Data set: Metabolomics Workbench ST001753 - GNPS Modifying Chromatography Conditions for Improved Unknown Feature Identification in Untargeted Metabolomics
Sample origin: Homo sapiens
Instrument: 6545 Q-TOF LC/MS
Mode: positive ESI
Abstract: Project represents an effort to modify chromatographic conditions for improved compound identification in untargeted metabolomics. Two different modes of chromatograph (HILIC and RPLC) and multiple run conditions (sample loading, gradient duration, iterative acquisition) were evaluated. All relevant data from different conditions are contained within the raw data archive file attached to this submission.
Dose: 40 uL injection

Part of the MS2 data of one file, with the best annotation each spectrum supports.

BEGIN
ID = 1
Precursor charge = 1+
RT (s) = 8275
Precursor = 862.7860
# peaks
95.0857: 8 "C7H11+"
563.5035: 100 "C36H67O4+"
564.5034: 19
565.5182: 56 "C36H69O4+"
575.5033: 39 "C37H67O4+"
577.5185: 33 "C37H69O4+"
589.5185: 75 "C38H69O4+"
590.5198: 11
603.5341: 33 "C39H71O4+"
862.7812: 36 "C54H104NO6+ precursor"
END
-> Level 3: TG 51:2 | C54H100O6 | [M+NH4]+.

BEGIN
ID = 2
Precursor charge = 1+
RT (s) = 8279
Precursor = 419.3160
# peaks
43.0543: 15 "C3H7+"
57.0701: 52 "C4H9+"
71.0861: 81 "C5H11+"
85.1013: 58 "C6H13+"
149.0234: 100 "C8H5O3+"
END
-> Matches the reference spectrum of Bis(3,5,5-trimethylhexyl) phthalate. Formula C26H42O4, ion [M+H]+, structure CC(CCOC(=O)c1ccccc1C(=O)OCCC(C)CC(C)(C)C)CC(C)(C)C. Isomers are not excluded.

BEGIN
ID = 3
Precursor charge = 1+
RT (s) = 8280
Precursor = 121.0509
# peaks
43.0297: 4
52.0187: 5 "C3H2N+"
67.0298: 20 "C3H3N2+"
94.0401: 65 "C4H4N3+"
121.0507: 100 "C5H5N4+ precursor"
END
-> [M+H]+ of Purine (C5H4N4); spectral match. c1ncc2nc[nH]c2n1

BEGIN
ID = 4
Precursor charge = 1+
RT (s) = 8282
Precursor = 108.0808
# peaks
41.0390: 26 "C3H5+"
42.0337: 4 "C2H4N+"
62.9997: 2
65.0388: 12 "C5H5+"
67.0549: 30 "C5H7+"
79.0532: 2 "C6H7+"
91.0526: 2
92.0512: 9
93.0580: 4 "C6H7N+•"
108.0806: 100 "C7H10N+ precursor"
END
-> [M+H]+, C7H9N, Cc1cccc(C)n1, 2,6-Dimethylpyridine [level 2]

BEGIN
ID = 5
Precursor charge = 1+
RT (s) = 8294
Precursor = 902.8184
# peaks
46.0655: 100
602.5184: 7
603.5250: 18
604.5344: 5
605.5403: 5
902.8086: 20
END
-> Ion formula C57H108NO6+; adduct and structure open. Class: Glycerolipids.

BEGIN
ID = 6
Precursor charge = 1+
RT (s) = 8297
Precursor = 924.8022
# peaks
287.2361: 34 "C20H31O+"
313.2568: 15
339.2877: 18 "C21H39O3+"
577.5192: 39 "C37H69O4+"
603.5334: 99 "C39H71O4+"
604.5373: 15
625.5182: 77 "C41H69O4+"
651.5343: 29 "C43H71O4+"
907.7731: 27 "C59H103O6+"
924.7995: 100 "C59H106NO6+ precursor"
END
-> [M+NH4]+ of TG 56:6, C59H102O6 (rule-based lipid annotation).

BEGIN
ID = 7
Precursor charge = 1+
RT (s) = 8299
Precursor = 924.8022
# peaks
203.1787: 13 "C15H23+"
287.2367: 25 "C20H31O+"
339.2879: 22 "C21H39O3+"
577.5172: 28 "C37H69O4+"
603.5338: 100 "C39H71O4+"
604.5380: 13
625.5175: 72 "C41H69O4+"
651.5334: 22 "C43H71O4+"
907.7726: 25 "C59H103O6+"
924.7986: 93 "C59H106NO6+ precursor"
END
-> triacylglycerol; TG 56:6; C59H102O6; [M+NH4]+.

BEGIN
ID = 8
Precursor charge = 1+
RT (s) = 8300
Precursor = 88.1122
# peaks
41.0385: 34 "C3H5+"
43.0546: 46 "C3H7+"
44.0497: 10 "C2H6N+"
46.0655: 100 "C2H8N+"
55.9568: 5
60.0812: 9 "C3H10N+"
88.1115: 10 "C5H14N+ precursor"
END
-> Best ion formula, uncertain: C5H14N+. Class: Organonitrogen compounds.

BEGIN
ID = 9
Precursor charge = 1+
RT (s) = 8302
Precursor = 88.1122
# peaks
41.0387: 58 "C3H5+"
43.0546: 58 "C3H7+"
44.0499: 8 "C2H6N+"
46.0655: 100 "C2H8N+"
55.9341: 7
60.0810: 11 "C3H10N+"
88.1113: 8 "C5H14N+ precursor"
END
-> Best ion formula, uncertain: C5H14N+.

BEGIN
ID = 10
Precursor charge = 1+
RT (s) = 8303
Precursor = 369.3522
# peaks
81.0699: 45 "C6H9+"
83.0855: 29 "C6H11+"
95.0854: 49 "C7H11+"
109.1007: 55 "C8H13+"
135.1167: 52 "C10H15+"
147.1163: 90 "C11H15+"
149.1319: 31 "C11H17+"
161.1320: 89 "C12H17+"
175.1477: 33 "C13H19+"
369.3512: 100 "C27H45+ precursor"
END
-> Ion formula C27H45+; adduct and structure open. May be an in-source fragment.

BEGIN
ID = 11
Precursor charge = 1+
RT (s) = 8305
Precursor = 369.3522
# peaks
81.0698: 49 "C6H9+"
83.0857: 32 "C6H11+"
95.0857: 53 "C7H11+"
109.1012: 50 "C8H13+"
135.1163: 53 "C10H15+"
147.1168: 80 "C11H15+"
149.1324: 28 "C11H17+"
161.1325: 75 "C12H17+"
175.1477: 33 "C13H19+"
369.3509: 100 "C27H45+ precursor"
END
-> Ion formula C27H45+; adduct and structure open.

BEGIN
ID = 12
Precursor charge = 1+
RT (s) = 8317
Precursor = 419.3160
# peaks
43.0546: 15 "C3H7+"
57.0702: 44 "C4H9+"
71.0857: 100 "C5H11+"
85.1010: 49 "C6H13+"
149.0229: 92 "C8H5O3+"
368.8010: 4
END
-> Bis(3,5,5-trimethylhexyl) phthalate, C26H42O4, [M+H]+, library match (level 2). SMILES CC(CCOC(=O)c1ccccc1C(=O)OCCC(C)CC(C)(C)C)CC(C)(C)C No standard was run, so an isomer is possible.

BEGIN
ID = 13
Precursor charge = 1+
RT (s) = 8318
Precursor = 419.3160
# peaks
43.0545: 25 "C3H7+"
57.0700: 42 "C4H9+"
71.0857: 100 "C5H11+"
85.1012: 65 "C6H13+"
86.1047: 4
149.0230: 69 "C8H5O3+"
368.7959: 4
END
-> Level 2: Bis(3,5,5-trimethylhexyl) phthalate | C26H42O4 | [M+H]+ | CC(CCOC(=O)c1ccccc1C(=O)OCCC(C)CC(C)(C)C)CC(C)(C)C A positional isomer or stereoisomer could give the same spectrum.

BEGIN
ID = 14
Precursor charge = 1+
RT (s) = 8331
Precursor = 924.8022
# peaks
203.1781: 27
269.2249: 17 "C20H29+"
287.2368: 38 "C20H31O+"
577.5179: 17 "C37H69O4+"
603.5336: 100 "C39H71O4+"
604.5364: 17
625.5186: 62 "C41H69O4+"
651.5320: 17 "C43H71O4+"
907.7744: 28 "C59H103O6+"
924.7980: 91 "C59H106NO6+ precursor"
END
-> triacylglycerol; TG 56:6; C59H102O6; [M+NH4]+.

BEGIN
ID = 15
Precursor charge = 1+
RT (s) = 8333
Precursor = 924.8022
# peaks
203.1784: 28 "C15H23+"
269.2262: 19 "C20H29+"
287.2369: 30 "C20H31O+"
339.2881: 17 "C21H39O3+"
603.5325: 100 "C39H71O4+"
604.5386: 21
625.5184: 59 "C41H69O4+"
651.5365: 20 "C43H71O4+"
907.7744: 22 "C59H103O6+"
924.7993: 81 "C59H106NO6+ precursor"
END
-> [M+NH4]+ of TG 56:6, C59H102O6 (rule-based lipid annotation). Only the total of carbons and double bonds is known.

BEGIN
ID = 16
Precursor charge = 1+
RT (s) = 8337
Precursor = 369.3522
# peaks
81.0700: 38 "C6H9+"
83.0856: 30 "C6H11+"
95.0857: 46 "C7H11+"
109.1013: 50 "C8H13+"
135.1170: 49 "C10H15+"
147.1167: 69 "C11H15+"
149.1328: 26 "C11H17+"
161.1324: 67 "C12H17+"
175.1474: 37 "C13H19+"
369.3512: 100 "C27H45+ precursor"
END
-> Ion formula C27H45+; adduct and structure open. Class: Steroids and steroid derivatives.

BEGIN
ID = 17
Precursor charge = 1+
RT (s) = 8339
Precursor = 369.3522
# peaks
81.0698: 38 "C6H9+"
95.0857: 43 "C7H11+"
109.1007: 39 "C8H13+"
123.1166: 22 "C9H15+"
135.1171: 46 "C10H15+"
147.1168: 65 "C11H15+"
149.1324: 25 "C11H17+"
161.1324: 59 "C12H17+"
175.1479: 31 "C13H19+"
369.3510: 100 "C27H45+ precursor"
END
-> Ion formula C27H45+; adduct and structure open.

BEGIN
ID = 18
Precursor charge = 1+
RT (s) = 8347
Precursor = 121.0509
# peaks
52.0183: 4 "C3H2N+"
67.0289: 17 "C3H3N2+"
94.0400: 51 "C4H4N3+"
121.0508: 100 "C5H5N4+ precursor"
END
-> [M+H]+ of Purine (C5H4N4); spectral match. c1ncc2nc[nH]c2n1

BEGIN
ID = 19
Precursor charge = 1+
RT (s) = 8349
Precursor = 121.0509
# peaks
52.0186: 5 "C3H2N+"
67.0293: 20 "C3H3N2+"
94.0399: 63 "C4H4N3+"
121.0507: 100 "C5H5N4+ precursor"
END
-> [M+H]+ of Purine (C5H4N4); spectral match. c1nc2cncnc2[nH]1

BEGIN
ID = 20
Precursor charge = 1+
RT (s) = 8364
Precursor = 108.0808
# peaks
41.0396: 16
42.0343: 7 "C2H4N+"
65.0381: 8 "C5H5+"
66.0448: 3
67.0545: 21 "C5H7+"
81.0559: 2
92.0494: 8 "C6H6N+"
93.0579: 7 "C6H7N+•"
106.0660: 2
108.0806: 100 "C7H10N+ precursor"
END
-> [M+H]+ of 2,6-Dimethylpyridine (C7H9N); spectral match. Cc1cccc(C)n1

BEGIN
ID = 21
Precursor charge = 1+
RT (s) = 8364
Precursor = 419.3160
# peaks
43.0544: 4 "C3H7+"
57.0703: 59 "C4H9+"
71.0856: 100 "C5H11+"
85.1008: 34 "C6H13+"
149.0235: 58 "C8H5O3+"
150.0267: 8
END
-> [M+H]+ of Bis(3,5,5-trimethylhexyl) phthalate (C26H42O4); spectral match. C(C(C)CCOC(=O)c1ccccc1C(=O)OCCC(C)CC(C)(C)C)C(C)(C)C A positional isomer or stereoisomer could give the same spectrum.

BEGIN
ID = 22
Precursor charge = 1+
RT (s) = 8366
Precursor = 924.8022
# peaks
203.1788: 21 "C15H23+"
269.2266: 19 "C20H29+"
287.2367: 45 "C20H31O+"
603.5341: 100 "C39H71O4+"
604.5359: 15
623.5032: 12 "C41H67O4+"
625.5197: 15 "C41H69O4+"
627.5341: 20 "C41H71O4+"
907.7667: 19
924.7993: 70 "C59H106NO6+ precursor"
END
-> Level 3: TG 56:6 | C59H102O6 | [M+NH4]+.

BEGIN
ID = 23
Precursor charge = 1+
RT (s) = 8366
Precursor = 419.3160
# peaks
43.0546: 17 "C3H7+"
57.0698: 70 "C4H9+"
71.0859: 100 "C5H11+"
85.1009: 41 "C6H13+"
149.0230: 90 "C8H5O3+"
150.0262: 7
END
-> [M+H]+ of Bis(3,5,5-trimethylhexyl) phthalate (C26H42O4); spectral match. CC(CCOC(=O)c1ccccc1C(=O)OCCC(C)CC(C)(C)C)CC(C)(C)C The isomer Diisononyl phthalate (CC(C)CCCCCCOC(=O)c1ccccc1C(=O)OCCCCCCC(C)C) fits about as well.

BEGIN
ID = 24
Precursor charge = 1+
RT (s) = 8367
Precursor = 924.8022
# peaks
203.1780: 34
269.2267: 14 "C20H29+"
287.2360: 35 "C20H31O+"
603.5338: 100 "C39H71O4+"
604.5378: 14
623.5038: 23 "C41H67O4+"
625.5159: 18 "C41H69O4+"
627.5347: 23 "C41H71O4+"
907.7734: 22 "C59H103O6+"
924.7967: 78 "C59H106NO6+ precursor"
END
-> Lipid: TG 56:6 (C59H102O6, [M+NH4]+).

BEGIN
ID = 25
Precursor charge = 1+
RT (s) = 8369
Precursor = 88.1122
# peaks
41.0389: 58 "C3H5+"
42.0334: 4
43.0548: 53 "C3H7+"
44.0497: 14 "C2H6N+"
46.0655: 100 "C2H8N+"
59.9297: 5
60.0809: 17 "C3H10N+"
88.1121: 27 "C5H14N+ precursor"
END
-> Likely formula C5H13N ([M+H]+, ion C5H14N+). Class: Organonitrogen compounds.
Chance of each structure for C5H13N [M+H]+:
  N-ethylpropan-1-amine, CCCNCC, p=16%
  N,N-dimethylpropan-1-amine, CCCN(C)C, p=8%
  N-ethylpropan-2-amine, CCNC(C)C, p=4%
  methanidyl-methyl-propan-2-ylazanium, [CH2-][NH+](C)C(C)C, p=3%
  not listed, p=69%

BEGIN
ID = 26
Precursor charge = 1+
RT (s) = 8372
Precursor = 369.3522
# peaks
81.0699: 50 "C6H9+"
83.0854: 36 "C6H11+"
95.0855: 45 "C7H11+"
109.1007: 54 "C8H13+"
123.1164: 30 "C9H15+"
135.1164: 53 "C10H15+"
147.1166: 79 "C11H15+"
161.1321: 86 "C12H17+"
175.1472: 39 "C13H19+"
369.3513: 100 "C27H45+ precursor"
END
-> Ion formula C27H45+; adduct and structure open.

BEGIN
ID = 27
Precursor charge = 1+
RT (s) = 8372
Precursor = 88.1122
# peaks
41.0389: 45 "C3H5+"
43.0546: 44 "C3H7+"
44.0499: 16 "C2H6N+"
46.0654: 100 "C2H8N+"
88.1115: 17 "C5H14N+ precursor"
END
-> Best ion formula, uncertain: C5H14N+.

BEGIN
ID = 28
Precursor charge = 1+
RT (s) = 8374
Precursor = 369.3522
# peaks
81.0697: 38 "C6H9+"
83.0853: 44 "C6H11+"
95.0856: 58 "C7H11+"
109.1010: 42 "C8H13+"
135.1158: 50 "C10H15+"
147.1167: 93 "C11H15+"
161.1320: 78 "C12H17+"
175.1478: 40 "C13H19+"
215.1788: 33 "C16H23+"
369.3520: 100 "C27H45+ precursor"
END
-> Ion formula C27H45+; adduct and structure open.

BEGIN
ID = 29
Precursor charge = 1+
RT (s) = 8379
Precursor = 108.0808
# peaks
41.0390: 15 "C3H5+"
42.0342: 8 "C2H4N+"
51.0223: 3
55.0417: 4
65.0387: 12 "C5H5+"
67.0544: 16 "C5H7+"
80.0490: 5 "C5H6N+"
81.0699: 4
92.0494: 17 "C6H6N+"
108.0804: 100 "C7H10N+ precursor"
END
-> Formula C7H9N, ion [M+H]+. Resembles 2,6-Dimethylpyridine (Cc1cccc(C)n1) but not peak for peak; possibly an isomer.

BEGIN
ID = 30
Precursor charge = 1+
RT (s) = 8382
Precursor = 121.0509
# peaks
43.0293: 3
52.0188: 6 "C3H2N+"
65.0378: 2
67.0289: 14 "C3H3N2+"
94.0399: 53 "C4H4N3+"
121.0505: 100 "C5H5N4+ precursor"
END
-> Neutral formula C5H4N4 ([M+H]+); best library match Purine, SMILES c1ncc2nc[nH]c2n1.

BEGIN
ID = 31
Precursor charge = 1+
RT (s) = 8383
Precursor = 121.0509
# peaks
52.0182: 4 "C3H2N+"
67.0293: 22 "C3H3N2+"
94.0398: 57 "C4H4N3+"
121.0506: 100 "C5H5N4+ precursor"
END
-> [M+H]+, C5H4N4, c1ncc2nc[nH]c2n1, Purine [level 2]

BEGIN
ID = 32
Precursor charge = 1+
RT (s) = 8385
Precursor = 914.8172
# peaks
46.0650: 2
95.0847: 1 "C7H11+"
111.0798: 1 "C7H11O+"
409.3676: 2 "C26H49O3+"
601.5204: 3 "C39H69O4+"
602.5159: 2 "C38H68NO4+"
603.5320: 2 "C39H71O4+"
628.5265: 1 "C40H70NO4+"
802.9371: 1
914.8164: 100 "C58H108NO6+ precursor"
END
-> Ion formula C58H108NO6+; adduct and structure open.

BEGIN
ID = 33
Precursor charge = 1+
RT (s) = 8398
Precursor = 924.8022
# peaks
203.1795: 22 "C15H23+"
269.2271: 12 "C20H29+"
287.2360: 26 "C20H31O+"
337.2739: 9 "C21H37O3+"
603.5328: 100 "C39H71O4+"
604.5370: 13
623.5041: 26 "C41H67O4+"
627.5346: 25 "C41H71O4+"
907.7706: 14 "C59H103O6+"
924.7983: 64 "C59H106NO6+ precursor"
END
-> triacylglycerol; TG 56:6; C59H102O6; [M+NH4]+.

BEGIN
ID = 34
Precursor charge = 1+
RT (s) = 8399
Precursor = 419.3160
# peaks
43.0543: 15 "C3H7+"
57.0701: 43 "C4H9+"
71.0857: 100 "C5H11+"
85.1012: 73 "C6H13+"
149.0229: 87 "C8H5O3+"
END
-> C26H42O4, seen as [M+H]+. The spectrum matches Bis(3,5,5-trimethylhexyl) phthalate, CC(CCOC(=O)c1ccccc1C(=O)OCCC(C)CC(C)(C)C)CC(C)(C)C (MSI level 2). Stereochemistry is not determined.

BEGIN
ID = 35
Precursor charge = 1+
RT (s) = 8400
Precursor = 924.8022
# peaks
203.1794: 26 "C15H23+"
269.2257: 20 "C20H29+"
287.2369: 32 "C20H31O+"
341.3047: 9 "C21H41O3+"
603.5330: 100 "C39H71O4+"
604.5382: 19
623.5015: 29 "C41H67O4+"
627.5331: 24 "C41H71O4+"
907.7701: 22 "C59H103O6+"
924.7994: 77 "C59H106NO6+ precursor"
END
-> Lipid: TG 56:6 (C59H102O6, [M+NH4]+).

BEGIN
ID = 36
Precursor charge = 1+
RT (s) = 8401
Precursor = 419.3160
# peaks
43.0555: 8
57.0702: 49 "C4H9+"
71.0857: 100 "C5H11+"
72.0898: 5
85.1010: 44 "C6H13+"
149.0236: 83 "C8H5O3+"
150.0281: 5
END
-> [M+H]+, C26H42O4, CC(CCOC(=O)c1ccccc1C(=O)OCCC(C)CC(C)(C)C)CC(C)(C)C, Bis(3,5,5-trimethylhexyl) phthalate [level 2] Regioisomers cannot be ruled out by MS2.

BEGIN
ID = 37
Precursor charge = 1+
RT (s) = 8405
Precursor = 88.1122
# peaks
41.0390: 27 "C3H5+"
43.0548: 54 "C3H7+"
44.0500: 16 "C2H6N+"
46.0656: 100 "C2H8N+"
60.0807: 5 "C3H10N+"
88.1114: 16 "C5H14N+ precursor"
END
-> Best ion formula, uncertain: C5H14N+.

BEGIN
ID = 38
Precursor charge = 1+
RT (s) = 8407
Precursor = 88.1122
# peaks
41.0391: 41 "C3H5+"
43.0546: 33 "C3H7+"
44.0497: 17 "C2H6N+"
46.0655: 100 "C2H8N+"
60.0802: 4 "C3H10N+"
88.1126: 9 "C5H14N+ precursor"
END
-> Best ion formula, uncertain: C5H14N+.
